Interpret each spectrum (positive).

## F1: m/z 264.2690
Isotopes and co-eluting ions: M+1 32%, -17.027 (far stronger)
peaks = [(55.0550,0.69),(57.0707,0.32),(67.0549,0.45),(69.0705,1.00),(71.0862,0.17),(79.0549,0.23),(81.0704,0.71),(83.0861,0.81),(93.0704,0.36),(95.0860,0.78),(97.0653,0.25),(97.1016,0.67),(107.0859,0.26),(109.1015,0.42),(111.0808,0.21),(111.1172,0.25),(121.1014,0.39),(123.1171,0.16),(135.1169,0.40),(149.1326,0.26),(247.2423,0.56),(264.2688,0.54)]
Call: Composition C18H34N+; not identified further. tR 9.8 min. Collision energy 40.
Fragment ions: 264.2688 C18H34N+ (precursor) | 247.2423 C18H31+ | 149.1326 C11H17+ | 135.1169 C10H15+ | 123.1171 C9H15+ | 121.1014 C9H13+ | 111.1172 C8H15+ | 109.1015 C8H13+ | 107.0859 C8H11+ | 97.1016 C7H13+ | 95.0860 C7H11+ | 93.0704 C7H9+ | 83.0861 C6H11+ | 81.0704 C6H9+ | 79.0549 C6H7+ | 71.0862 C5H11+ | 69.0705 C5H9+ | 67.0549 C5H7+ | 57.0707 C4H9+ | 55.0550 C4H7+

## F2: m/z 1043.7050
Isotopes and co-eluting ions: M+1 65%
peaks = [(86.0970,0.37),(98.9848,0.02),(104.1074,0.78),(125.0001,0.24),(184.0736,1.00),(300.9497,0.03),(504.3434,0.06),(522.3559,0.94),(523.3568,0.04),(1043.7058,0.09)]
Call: Composition C52H105N2O14P2+; not identified further. tR 9.8 min. Collision energy 40.
Fragment ions: 1043.7058 C52H105N2O14P2+ (precursor) | 184.0736 C5H15NO4P+ | 125.0001 C2H6O4P+ | 104.1074 C5H14NO+ | 86.0970 C5H12N+

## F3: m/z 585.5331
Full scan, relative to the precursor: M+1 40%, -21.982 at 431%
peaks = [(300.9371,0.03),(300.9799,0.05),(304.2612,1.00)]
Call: Composition C36H70N2NaO2+; not identified further. This ion alone may not settle the call. tR 10.0 min. Collision energy 40.
Fragment ions: 304.2612 C18H35NNaO+

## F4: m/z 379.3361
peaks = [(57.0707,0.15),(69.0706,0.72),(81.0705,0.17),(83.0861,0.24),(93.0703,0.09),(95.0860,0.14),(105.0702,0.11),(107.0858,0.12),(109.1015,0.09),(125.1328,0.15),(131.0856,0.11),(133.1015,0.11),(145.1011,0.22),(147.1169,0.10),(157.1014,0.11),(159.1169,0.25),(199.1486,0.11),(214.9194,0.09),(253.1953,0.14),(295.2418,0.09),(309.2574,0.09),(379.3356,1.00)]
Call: Composition C28H43+; not identified further. tR 10.0 min. Collision energy 40.
Fragment ions: 379.3356 C28H43+ (precursor) | 309.2574 C23H33+ | 295.2418 C22H31+ | 253.1953 C19H25+ | 199.1486 C15H19+ | 159.1169 C12H15+ | 157.1014 C12H13+ | 147.1169 C11H15+ | 145.1011 C11H13+ | 133.1015 C10H13+ | 131.0856 C10H11+ | 125.1328 C9H17+ | 109.1015 C8H13+ | 107.0858 C8H11+ | 105.0702 C8H9+ | 95.0860 C7H11+ | 93.0703 C7H9+ | 83.0861 C6H11+ | 81.0705 C6H9+ | 69.0706 C5H9+ | 57.0707 C4H9+
Structure candidates, most likely first: Ergosterol, CC(C)C(C)C=CC(C)C1CCC2C3=CC=C4CC(O)CCC4(C)C3CCC21C as [M+H-H2O]+: 26% | CC(C)C(C)C=CC(C)C1CCC2C3C(O)C=C4CC(O)CCC4(C)C3CCC12C as [M+H-2H2O]+: 8% | CC1=C(C=CC2=CCCC3(C)C2CCC3C(C)C=CC(C)C(C)C)CC(O)CC1 as [M+H-H2O]+: 4% | ergosta-7,22-diene-3beta,6beta-diol, CC(C)C(C)C=CC(C)C1CCC2C3=CC(O)C4CC(O)CCC4(C)C3CCC21C as [M+H-2H2O]+: 3% | none of these: 59%

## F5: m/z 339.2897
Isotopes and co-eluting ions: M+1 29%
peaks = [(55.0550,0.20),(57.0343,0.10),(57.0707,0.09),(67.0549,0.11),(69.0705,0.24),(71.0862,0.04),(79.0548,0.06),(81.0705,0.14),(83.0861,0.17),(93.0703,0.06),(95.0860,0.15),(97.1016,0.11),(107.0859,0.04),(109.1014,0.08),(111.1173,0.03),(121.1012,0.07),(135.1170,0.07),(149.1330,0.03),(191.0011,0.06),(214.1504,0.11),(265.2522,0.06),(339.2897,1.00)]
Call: Composition C21H39O3+; not identified further. May be an in-source fragment. tR 10.0 min. Collision energy 40.
Fragment ions: 339.2897 C21H39O3+ (precursor) | 149.1330 C11H17+ | 135.1170 C10H15+ | 121.1012 C9H13+ | 111.1173 C8H15+ | 109.1014 C8H13+ | 107.0859 C8H11+ | 97.1016 C7H13+ | 95.0860 C7H11+ | 93.0703 C7H9+ | 83.0861 C6H11+ | 81.0705 C6H9+ | 79.0548 C6H7+ | 71.0862 C5H11+ | 69.0705 C5H9+ | 67.0549 C5H7+ | 57.0707 C4H9+ | 57.0343 C3H5O+ | 55.0550 C4H7+

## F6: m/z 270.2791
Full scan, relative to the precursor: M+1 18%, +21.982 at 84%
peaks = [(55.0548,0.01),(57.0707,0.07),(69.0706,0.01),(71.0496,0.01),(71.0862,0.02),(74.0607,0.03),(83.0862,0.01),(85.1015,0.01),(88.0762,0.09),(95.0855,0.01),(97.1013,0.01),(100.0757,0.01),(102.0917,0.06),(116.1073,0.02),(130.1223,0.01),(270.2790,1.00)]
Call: Composition C17H36NO+; not identified further. tR 10.1 min. Collision energy 40.
Fragment ions: 270.2790 C17H36NO+ (precursor) | 130.1223 C7H16NO+ | 116.1073 C6H14NO+ | 102.0917 C5H12NO+ | 100.0757 C5H10NO+ | 97.1013 C7H13+ | 95.0855 C7H11+ | 88.0762 C4H10NO+ | 85.1015 C6H13+ | 83.0862 C6H11+ | 74.0607 C3H8NO+ | 71.0862 C5H11+ | 71.0496 C4H7O+ | 69.0706 C5H9+ | 57.0707 C4H9+ | 55.0548 C4H7+

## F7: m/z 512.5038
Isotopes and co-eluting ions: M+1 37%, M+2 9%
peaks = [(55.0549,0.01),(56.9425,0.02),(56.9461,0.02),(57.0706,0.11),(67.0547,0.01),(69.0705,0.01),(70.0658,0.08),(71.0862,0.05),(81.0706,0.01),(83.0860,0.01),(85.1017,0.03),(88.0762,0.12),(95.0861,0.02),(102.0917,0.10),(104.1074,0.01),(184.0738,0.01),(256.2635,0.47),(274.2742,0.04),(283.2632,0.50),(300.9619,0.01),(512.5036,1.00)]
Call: Composition C32H66NO3+; not identified further. tR 10.1 min. Collision energy 40.
Fragment ions: 512.5036 C32H66NO3+ (precursor) | 283.2632 C18H35O2+ | 274.2742 C16H36NO2+ | 256.2635 C16H34NO+ | 102.0917 C5H12NO+ | 95.0861 C7H11+ | 88.0762 C4H10NO+ | 85.1017 C6H13+ | 71.0862 C5H11+ | 70.0658 C4H8N+ | 57.0706 C4H9+

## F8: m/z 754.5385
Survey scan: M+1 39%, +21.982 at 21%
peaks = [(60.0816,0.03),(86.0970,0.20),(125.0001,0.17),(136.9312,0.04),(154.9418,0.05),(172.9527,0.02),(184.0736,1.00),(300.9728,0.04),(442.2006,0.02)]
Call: PC 34:4, C42H76NO8P, [M+H]+; phosphatidylcholine by its class-specific fragments. tR 10.2 min. Collision energy 40.
Fragment ions: 184.0736 C5H15NO4P+ | 125.0001 C2H6O4P+ | 86.0970 C5H12N+

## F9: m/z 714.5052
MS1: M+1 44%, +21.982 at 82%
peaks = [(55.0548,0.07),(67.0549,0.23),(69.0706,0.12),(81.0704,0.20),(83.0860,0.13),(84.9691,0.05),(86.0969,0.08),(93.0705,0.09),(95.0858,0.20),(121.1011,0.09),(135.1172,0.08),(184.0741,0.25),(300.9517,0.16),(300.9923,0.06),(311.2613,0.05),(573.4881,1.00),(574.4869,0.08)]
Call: Composition C39H73NO8P+; not identified further. tR 10.2 min. Collision energy 40.
Fragment ions: 574.4869 C36H64NO4+ | 573.4881 C37H65O4+ | 184.0741 C5H15NO4P+ | 135.1172 C10H15+ | 121.1011 C9H13+ | 95.0858 C7H11+ | 93.0705 C7H9+ | 86.0969 C5H12N+ | 83.0860 C6H11+ | 81.0704 C6H9+ | 69.0706 C5H9+ | 67.0549 C5H7+ | 55.0548 C4H7+

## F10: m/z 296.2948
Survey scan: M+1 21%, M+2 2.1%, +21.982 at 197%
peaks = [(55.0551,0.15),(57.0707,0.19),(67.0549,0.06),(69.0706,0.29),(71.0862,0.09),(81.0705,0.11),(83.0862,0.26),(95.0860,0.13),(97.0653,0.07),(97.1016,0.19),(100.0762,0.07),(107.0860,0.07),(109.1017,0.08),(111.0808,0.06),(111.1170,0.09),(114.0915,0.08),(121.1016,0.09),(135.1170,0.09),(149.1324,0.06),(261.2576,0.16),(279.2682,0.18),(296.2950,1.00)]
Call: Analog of FA 18:1 amide; mass difference +14.0157, +CH2. 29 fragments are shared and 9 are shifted. That gives C19H37NO ([M+H]+). Suggests one more CH2 (methylated form or homolog). tR 10.3 min. Collision energy 40.
Fragment ions: 296.2950 C19H38NO+ (precursor) | 279.2682 C19H35O+ | 261.2576 C19H33+ | 149.1324 C11H17+ | 135.1170 C10H15+ | 121.1016 C9H13+ | 114.0915 C6H12NO+ | 111.1170 C8H15+ | 111.0808 C7H11O+ | 109.1017 C8H13+ | 107.0860 C8H11+ | 100.0762 C5H10NO+ | 97.1016 C7H13+ | 97.0653 C6H9O+ | 95.0860 C7H11+ | 83.0862 C6H11+ | 81.0705 C6H9+ | 71.0862 C5H11+ | 69.0706 C5H9+ | 67.0549 C5H7+ | 57.0707 C4H9+ | 55.0551 C4H7+

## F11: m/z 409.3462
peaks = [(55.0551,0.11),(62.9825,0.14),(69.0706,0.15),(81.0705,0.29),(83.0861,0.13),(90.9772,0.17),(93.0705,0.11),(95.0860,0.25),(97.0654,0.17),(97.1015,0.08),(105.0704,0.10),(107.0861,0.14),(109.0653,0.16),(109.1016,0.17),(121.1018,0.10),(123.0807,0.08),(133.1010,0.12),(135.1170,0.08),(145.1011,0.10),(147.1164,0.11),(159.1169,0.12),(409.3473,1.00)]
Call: Composition C29H45O+; not identified further. tR 10.3 min. Collision energy 40.
Fragment ions: 409.3473 C29H45O+ (precursor) | 159.1169 C12H15+ | 147.1164 C11H15+ | 145.1011 C11H13+ | 135.1170 C10H15+ | 133.1010 C10H13+ | 123.0807 C8H11O+ | 121.1018 C9H13+ | 109.1016 C8H13+ | 109.0653 C7H9O+ | 107.0861 C8H11+ | 105.0704 C8H9+ | 97.1015 C7H13+ | 97.0654 C6H9O+ | 95.0860 C7H11+ | 93.0705 C7H9+ | 83.0861 C6H11+ | 81.0705 C6H9+ | 69.0706 C5H9+ | 55.0551 C4H7+

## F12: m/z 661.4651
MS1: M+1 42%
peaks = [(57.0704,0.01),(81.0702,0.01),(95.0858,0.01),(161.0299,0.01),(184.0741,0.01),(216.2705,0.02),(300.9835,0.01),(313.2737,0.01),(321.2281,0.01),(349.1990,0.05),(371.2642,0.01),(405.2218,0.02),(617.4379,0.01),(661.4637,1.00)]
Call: Ion C37H66NaO8+, likely [M+Na]+ of C37H66O8; structure open. tR 10.3 min. Collision energy 40.
Fragment ions: 661.4637 C37H66NaO8+ (precursor) | 617.4379 C35H62NaO7+ | 349.1990 C18H30NaO5+ | 321.2281 C16H33O6+ | 313.2737 C19H37O3+ | 184.0741 C9H12O4+• | 95.0858 C7H11+ | 81.0702 C6H9+ | 57.0704 C4H9+
Structure candidates for C37H66O8 [M+Na]+, most likely first: CCCCCC(O)C=CC1C(O)CC(O)C1CC=CCC(=O)OCC(O)COC(=O)CCCCCCCCCCCCC(C)C: 7% | CCCCCCCCCCCCCCCC(=O)OCC(O)COC(=O)CC=CCC1C(O)CC(O)C1C=CC(O)CCCCC: 6% | none of these: 87%

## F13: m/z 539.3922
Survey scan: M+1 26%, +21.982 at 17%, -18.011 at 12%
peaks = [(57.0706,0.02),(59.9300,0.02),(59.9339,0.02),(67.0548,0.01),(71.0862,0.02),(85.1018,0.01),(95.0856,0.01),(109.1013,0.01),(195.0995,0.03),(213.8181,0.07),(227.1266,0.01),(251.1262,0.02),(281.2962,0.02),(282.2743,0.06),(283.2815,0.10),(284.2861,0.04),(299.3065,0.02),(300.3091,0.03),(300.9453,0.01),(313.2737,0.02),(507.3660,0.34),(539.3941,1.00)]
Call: Ion C29H56NaO7+, likely [M+Na]+ of C29H56O7; structure open. tR 10.4 min. Collision energy 40.
Fragment ions: 539.3941 C29H56NaO7+ (precursor) | 507.3660 C28H52NaO6+ | 313.2737 C19H37O3+ | 251.1262 C12H20NaO4+ | 227.1266 C10H20NaO4+ | 195.0995 C9H16NaO3+ | 71.0862 C5H11+ | 57.0706 C4H9+

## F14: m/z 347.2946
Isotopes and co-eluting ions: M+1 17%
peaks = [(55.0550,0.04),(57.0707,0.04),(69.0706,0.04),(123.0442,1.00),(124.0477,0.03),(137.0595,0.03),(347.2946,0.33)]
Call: Composition C23H39O2+; not identified further. tR 10.4 min. Collision energy 40.
Fragment ions: 347.2946 C23H39O2+ (precursor) | 123.0442 C7H7O2+

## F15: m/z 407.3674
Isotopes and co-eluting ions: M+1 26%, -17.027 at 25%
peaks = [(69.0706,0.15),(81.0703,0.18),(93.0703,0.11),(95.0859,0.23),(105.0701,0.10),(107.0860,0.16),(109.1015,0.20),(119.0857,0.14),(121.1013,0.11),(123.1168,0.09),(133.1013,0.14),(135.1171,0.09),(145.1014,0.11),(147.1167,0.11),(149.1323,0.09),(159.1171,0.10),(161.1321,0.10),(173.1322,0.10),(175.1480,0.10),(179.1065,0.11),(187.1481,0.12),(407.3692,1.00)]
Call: Composition C30H47+; not identified further. tR 10.4 min. Collision energy 40.
Fragment ions: 407.3692 C30H47+ (precursor) | 187.1481 C14H19+ | 175.1480 C13H19+ | 173.1322 C13H17+ | 161.1321 C12H17+ | 159.1171 C12H15+ | 149.1323 C11H17+ | 147.1167 C11H15+ | 145.1014 C11H13+ | 135.1171 C10H15+ | 133.1013 C10H13+ | 123.1168 C9H15+ | 121.1013 C9H13+ | 119.0857 C9H11+ | 109.1015 C8H13+ | 107.0860 C8H11+ | 105.0701 C8H9+ | 95.0859 C7H11+ | 93.0703 C7H9+ | 81.0703 C6H9+ | 69.0706 C5H9+

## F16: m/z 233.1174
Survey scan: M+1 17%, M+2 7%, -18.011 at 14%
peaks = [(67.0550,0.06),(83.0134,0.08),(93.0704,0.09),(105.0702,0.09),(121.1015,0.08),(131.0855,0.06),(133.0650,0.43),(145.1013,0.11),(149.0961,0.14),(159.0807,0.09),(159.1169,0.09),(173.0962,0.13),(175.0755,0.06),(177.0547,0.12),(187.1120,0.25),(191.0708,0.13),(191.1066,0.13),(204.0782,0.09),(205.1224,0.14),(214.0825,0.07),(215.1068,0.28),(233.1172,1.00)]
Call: Composition C14H17O3+; not identified further. tR 10.4 min. Collision energy 40.
Fragment ions: 233.1172 C14H17O3+ (precursor) | 215.1068 C14H15O2+ | 205.1224 C13H17O2+ | 204.0782 C12H12O3+• | 191.1066 C12H15O2+ | 191.0708 C11H11O3+ | 187.1120 C13H15O+ | 177.0547 C10H9O3+ | 175.0755 C11H11O2+ | 173.0962 C12H13O+ | 159.1169 C12H15+ | 159.0807 C11H11O+ | 149.0961 C10H13O+ | 145.1013 C11H13+ | 133.0650 C9H9O+ | 131.0855 C10H11+ | 121.1015 C9H13+ | 105.0702 C8H9+ | 93.0704 C7H9+ | 83.0134 C4H3O2+ | 67.0550 C5H7+

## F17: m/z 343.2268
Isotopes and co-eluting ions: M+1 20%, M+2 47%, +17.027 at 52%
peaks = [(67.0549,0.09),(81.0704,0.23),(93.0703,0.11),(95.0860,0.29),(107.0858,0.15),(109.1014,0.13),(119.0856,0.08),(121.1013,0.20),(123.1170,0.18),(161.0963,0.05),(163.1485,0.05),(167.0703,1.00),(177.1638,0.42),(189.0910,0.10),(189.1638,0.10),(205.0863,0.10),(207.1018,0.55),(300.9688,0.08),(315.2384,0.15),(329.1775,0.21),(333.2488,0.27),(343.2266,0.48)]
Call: Composition C22H31O3+; not identified further. tR 10.4 min. Collision energy 40.
Fragment ions: 343.2266 C22H31O3+ (precursor) | 207.1018 C12H15O3+ | 205.0863 C12H13O3+ | 189.1638 C14H21+ | 189.0910 C12H13O2+ | 177.1638 C13H21+ | 167.0703 C9H11O3+ | 163.1485 C12H19+ | 161.0963 C11H13O+ | 123.1170 C9H15+ | 121.1013 C9H13+ | 119.0856 C9H11+ | 109.1014 C8H13+ | 107.0858 C8H11+ | 95.0860 C7H11+ | 93.0703 C7H9+ | 81.0704 C6H9+ | 67.0549 C5H7+

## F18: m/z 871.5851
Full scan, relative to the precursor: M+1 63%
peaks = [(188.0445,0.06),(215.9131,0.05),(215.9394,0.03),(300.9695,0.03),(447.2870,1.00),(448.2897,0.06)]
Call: Composition C56H80NaO6+; not identified further. tR 10.4 min. Collision energy 40.
Fragment ions: 447.2870 C28H40NaO3+

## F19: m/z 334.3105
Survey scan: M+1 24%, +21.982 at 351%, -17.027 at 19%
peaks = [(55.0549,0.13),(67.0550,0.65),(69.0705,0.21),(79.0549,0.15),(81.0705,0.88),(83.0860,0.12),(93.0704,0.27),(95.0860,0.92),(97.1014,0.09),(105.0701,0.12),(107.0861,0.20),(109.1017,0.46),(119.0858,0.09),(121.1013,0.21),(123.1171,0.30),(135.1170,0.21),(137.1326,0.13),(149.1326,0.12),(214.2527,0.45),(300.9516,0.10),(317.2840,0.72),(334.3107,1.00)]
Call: Composition C22H40NO+; not identified further. Class: Fatty Acyls. tR 10.5 min. Collision energy 40.
Fragment ions: 334.3107 C22H40NO+ (precursor) | 317.2840 C22H37O+ | 214.2527 C14H32N+ | 149.1326 C11H17+ | 137.1326 C10H17+ | 135.1170 C10H15+ | 123.1171 C9H15+ | 121.1013 C9H13+ | 119.0858 C9H11+ | 109.1017 C8H13+ | 107.0861 C8H11+ | 105.0701 C8H9+ | 97.1014 C7H13+ | 95.0860 C7H11+ | 93.0704 C7H9+ | 83.0860 C6H11+ | 81.0705 C6H9+ | 79.0549 C6H7+ | 69.0705 C5H9+ | 67.0550 C5H7+ | 55.0549 C4H7+

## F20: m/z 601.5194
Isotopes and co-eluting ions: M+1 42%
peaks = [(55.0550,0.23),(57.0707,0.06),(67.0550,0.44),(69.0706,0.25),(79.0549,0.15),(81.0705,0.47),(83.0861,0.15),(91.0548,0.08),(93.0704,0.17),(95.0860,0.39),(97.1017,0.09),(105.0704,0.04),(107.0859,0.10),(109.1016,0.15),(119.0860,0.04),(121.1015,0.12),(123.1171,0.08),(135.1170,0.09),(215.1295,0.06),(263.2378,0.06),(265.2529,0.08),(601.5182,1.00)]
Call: Composition C39H69O4+; not identified further. tR 10.5 min. Collision energy 40.
Fragment ions: 601.5182 C39H69O4+ (precursor) | 265.2529 C18H33O+ | 263.2378 C18H31O+ | 135.1170 C10H15+ | 123.1171 C9H15+ | 121.1015 C9H13+ | 119.0860 C9H11+ | 109.1016 C8H13+ | 107.0859 C8H11+ | 105.0704 C8H9+ | 97.1017 C7H13+ | 95.0860 C7H11+ | 93.0704 C7H9+ | 91.0548 C7H7+ | 83.0861 C6H11+ | 81.0705 C6H9+ | 79.0549 C6H7+ | 69.0706 C5H9+ | 67.0550 C5H7+ | 57.0707 C4H9+ | 55.0550 C4H7+

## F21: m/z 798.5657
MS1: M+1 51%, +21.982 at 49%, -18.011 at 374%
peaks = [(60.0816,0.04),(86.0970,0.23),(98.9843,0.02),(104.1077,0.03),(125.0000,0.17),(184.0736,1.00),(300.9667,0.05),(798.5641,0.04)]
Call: Lipid PC 36:4;O (C44H80NO9P, [M+H]+); chains and positions are not fixed. tR 10.5 min. Collision energy 40.
Fragment ions: 798.5641 C44H81NO9P+ (precursor) | 184.0736 C5H15NO4P+ | 125.0000 C2H6O4P+ | 86.0970 C5H12N+ | 60.0816 C3H10N+

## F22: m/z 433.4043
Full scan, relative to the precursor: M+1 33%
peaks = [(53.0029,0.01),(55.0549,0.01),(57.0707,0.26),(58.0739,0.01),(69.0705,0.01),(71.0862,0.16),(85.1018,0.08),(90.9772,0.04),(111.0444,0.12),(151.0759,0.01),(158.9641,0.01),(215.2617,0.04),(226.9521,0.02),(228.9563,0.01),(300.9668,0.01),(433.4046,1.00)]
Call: Composition C29H53O2+; not identified further. tR 10.5 min. Collision energy 40.
Fragment ions: 433.4046 C29H53O2+ (precursor) | 111.0444 C6H7O2+ | 85.1018 C6H13+ | 71.0862 C5H11+ | 57.0707 C4H9+ | 53.0029 C3HO+

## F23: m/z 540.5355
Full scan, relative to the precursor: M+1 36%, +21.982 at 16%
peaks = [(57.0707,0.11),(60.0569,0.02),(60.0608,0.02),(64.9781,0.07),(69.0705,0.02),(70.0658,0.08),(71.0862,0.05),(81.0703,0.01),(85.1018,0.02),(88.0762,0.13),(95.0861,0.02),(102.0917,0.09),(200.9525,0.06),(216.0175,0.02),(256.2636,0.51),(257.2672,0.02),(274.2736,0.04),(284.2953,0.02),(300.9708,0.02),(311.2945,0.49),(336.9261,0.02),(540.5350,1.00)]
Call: Composition C34H70NO3+; not identified further. tR 10.5 min. Collision energy 40.
Fragment ions: 540.5350 C34H70NO3+ (precursor) | 311.2945 C20H39O2+ | 256.2636 C16H34NO+ | 102.0917 C5H12NO+ | 95.0861 C7H11+ | 88.0762 C4H10NO+ | 85.1018 C6H13+ | 71.0862 C5H11+ | 70.0658 C4H8N+ | 57.0707 C4H9+
Structure candidates for C34H69NO3 [M+H]+, most likely first: 2-[dodecyl(2-hydroxyethyl)amino]ethyl octadecanoate, CCCCCCCCCCCCCCCCCC(=O)OCCN(CCO)CCCCCCCCCCCC: 14% | none of these: 86%

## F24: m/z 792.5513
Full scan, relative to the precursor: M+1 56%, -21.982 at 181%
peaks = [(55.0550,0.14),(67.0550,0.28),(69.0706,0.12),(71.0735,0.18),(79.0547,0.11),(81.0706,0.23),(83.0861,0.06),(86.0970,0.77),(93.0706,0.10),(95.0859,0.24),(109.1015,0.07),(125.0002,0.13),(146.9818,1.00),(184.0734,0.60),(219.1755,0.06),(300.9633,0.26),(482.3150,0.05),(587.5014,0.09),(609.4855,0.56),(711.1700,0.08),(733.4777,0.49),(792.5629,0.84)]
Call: Best ion formula, uncertain: C43H80NNaO8P+. tR 10.6 min. Collision energy 40.
Fragment ions: 792.5629 C43H80NNaO8P+ (precursor) | 733.4777 C40H71NaO8P+ | 587.5014 C36H68NaO4+ | 219.1755 C15H23O+ | 146.9818 C2H5NaO4P+ | 109.1015 C8H13+ | 95.0859 C7H11+ | 93.0706 C7H9+ | 86.0970 C5H12N+ | 83.0861 C6H11+ | 81.0706 C6H9+ | 79.0547 C6H7+ | 69.0706 C5H9+ | 67.0550 C5H7+ | 55.0550 C4H7+

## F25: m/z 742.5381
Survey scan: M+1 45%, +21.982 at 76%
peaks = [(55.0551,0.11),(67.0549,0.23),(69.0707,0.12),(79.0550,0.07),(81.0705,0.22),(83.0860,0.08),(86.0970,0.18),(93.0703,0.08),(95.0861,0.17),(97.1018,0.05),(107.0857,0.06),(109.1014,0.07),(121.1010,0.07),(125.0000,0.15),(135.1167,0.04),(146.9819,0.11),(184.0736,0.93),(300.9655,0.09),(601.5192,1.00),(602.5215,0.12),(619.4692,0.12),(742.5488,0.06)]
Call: Composition C41H77NO8P+; not identified further. Class: Glycerophospholipids. tR 10.6 min. Collision energy 40.
Fragment ions: 742.5488 C41H77NO8P+ (precursor) | 619.4692 C34H68O7P+ | 601.5192 C39H69O4+ | 184.0736 C5H15NO4P+ | 135.1167 C10H15+ | 125.0000 C2H6O4P+ | 121.1010 C9H13+ | 109.1014 C8H13+ | 107.0857 C8H11+ | 97.1018 C7H13+ | 95.0861 C7H11+ | 93.0703 C7H9+ | 86.0970 C5H12N+ | 83.0860 C6H11+ | 81.0705 C6H9+ | 79.0550 C6H7+ | 69.0707 C5H9+ | 67.0549 C5H7+ | 55.0551 C4H7+

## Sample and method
Sample origin: Triticum aestivum
Acquired on: Thermo Q Exactive HF-X Orbitrap
Sample metadata: extract: 80% methanol; strain: Zhengmai 7698; method: positive polarity, C18; material: grain; cultivar: ZM7698; sample source: wheat grains
Dataset: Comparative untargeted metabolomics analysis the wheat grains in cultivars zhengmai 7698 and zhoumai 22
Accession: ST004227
